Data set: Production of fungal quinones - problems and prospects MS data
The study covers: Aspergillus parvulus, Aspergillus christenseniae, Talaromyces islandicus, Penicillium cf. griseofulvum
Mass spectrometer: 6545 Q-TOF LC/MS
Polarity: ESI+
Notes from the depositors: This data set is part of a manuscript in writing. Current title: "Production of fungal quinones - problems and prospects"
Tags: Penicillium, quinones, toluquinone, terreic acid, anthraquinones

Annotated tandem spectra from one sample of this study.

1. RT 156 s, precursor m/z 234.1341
mz[150.076]=999 = C5H12NO4+ (loss of C5H8O)
mz[57.069]=215 = C4H9+
mz[234.133]=121 = precursor
mz[85.064]=101 = C5H9O+
mz[132.065]=95 = C5H10NO3+
mz[87.043]=88 = C4H7O2+
mz[104.069]=77 = C4H10NO2+
mz[86.096]=66 = C5H12N+
mz[69.033]=63 = C4H5O+
mz[117.053]=43
mz[114.054]=38
mz[102.055]=32
mz[86.059]=32
mz[43.017]=29
mz[87.055]=21
mz[89.058]=21
Interpretation: C10H20NO5+; most likely C10H19NO5 as [M+H]+. No structure assigned.

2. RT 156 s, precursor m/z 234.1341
mz[57.069]=999 = C4H9+
mz[71.048]=634 = C4H7O+
mz[41.038]=561 = C3H5+
mz[43.053]=143
mz[62.982]=116
mz[44.049]=72 = C2H6N+
mz[53.038]=70 = C4H5+
mz[56.048]=45
mz[43.017]=45 = C2H3O+
mz[41.012]=40
Interpretation: Ion formula C10H20NO5+; adduct and structure open.

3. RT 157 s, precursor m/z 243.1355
mz[197.129]=999 = C10H17N2O2+ (loss of CH2O2)
mz[132.101]=818 = C6H14NO2+
mz[86.096]=570 = C5H12N+
mz[243.134]=329 = precursor
mz[84.044]=282 = C4H6NO+
mz[141.066]=54 = C6H9N2O2+
mz[129.066]=48 = C5H9N2O2+
mz[225.123]=35
Interpretation: C11H19N2O4+; most likely C11H18N2O4 as [M+H]+. No structure assigned. Likely class: Carboxylic acids and derivatives.
Candidates for C11H18N2O4 [M+H]+, with the chance of each: 3-(5-butan-2-yl-3,6-dioxopiperazin-2-yl)propanoic acid, CCC(C)C1NC(=O)C(CCC(=O)O)NC1=O (7%); PyroglutamylIsoleucine, CCC(C)C(NC(=O)C1CCC(=O)N1)C(=O)O (6%); Pyroglutamylleucine, CC(C)CC(NC(=O)C1CCC(=O)N1)C(=O)O (5%); not listed (82%)

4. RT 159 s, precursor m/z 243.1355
mz[197.129]=999 = C10H17N2O2+ (loss of CH2O2)
mz[132.102]=796 = C6H14NO2+
mz[86.096]=603 = C5H12N+
mz[243.133]=535 = precursor
mz[84.044]=322 = C4H6NO+
mz[141.065]=87 = C6H9N2O2+
mz[215.071]=78
mz[225.122]=40 = C11H17N2O3+ (loss of H2O)
mz[129.065]=25
Interpretation: C11H19N2O4+; most likely C11H18N2O4 as [M+H]+. No structure assigned. Likely class: Carboxylic acids and derivatives.
Candidates for C11H18N2O4 [M+H]+, with the chance of each: 3-(5-butan-2-yl-3,6-dioxopiperazin-2-yl)propanoic acid, CCC(C)C1NC(=O)C(CCC(=O)O)NC1=O (7%); PyroglutamylIsoleucine, CCC(C)C(NC(=O)C1CCC(=O)N1)C(=O)O (6%); Pyroglutamylleucine, CC(C)CC(NC(=O)C1CCC(=O)N1)C(=O)O (5%); not listed (82%)

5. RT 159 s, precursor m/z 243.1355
mz[86.096]=999 = C5H12N+
mz[84.044]=872 = C4H6NO+
mz[215.072]=356
mz[132.101]=157 = C6H14NO2+
mz[214.068]=133
mz[174.044]=70
mz[197.129]=63 = C10H17N2O2+ (loss of CH2O2)
mz[70.065]=63 = C4H8N+
mz[173.044]=46
mz[141.065]=45 = C6H9N2O2+
mz[129.065]=43 = C5H9N2O2+
mz[44.048]=27
mz[215.108]=24
mz[139.037]=20
Interpretation: Ion formula C11H19N2O4+; adduct and structure open. Likely class: Carboxylic acids and derivatives.
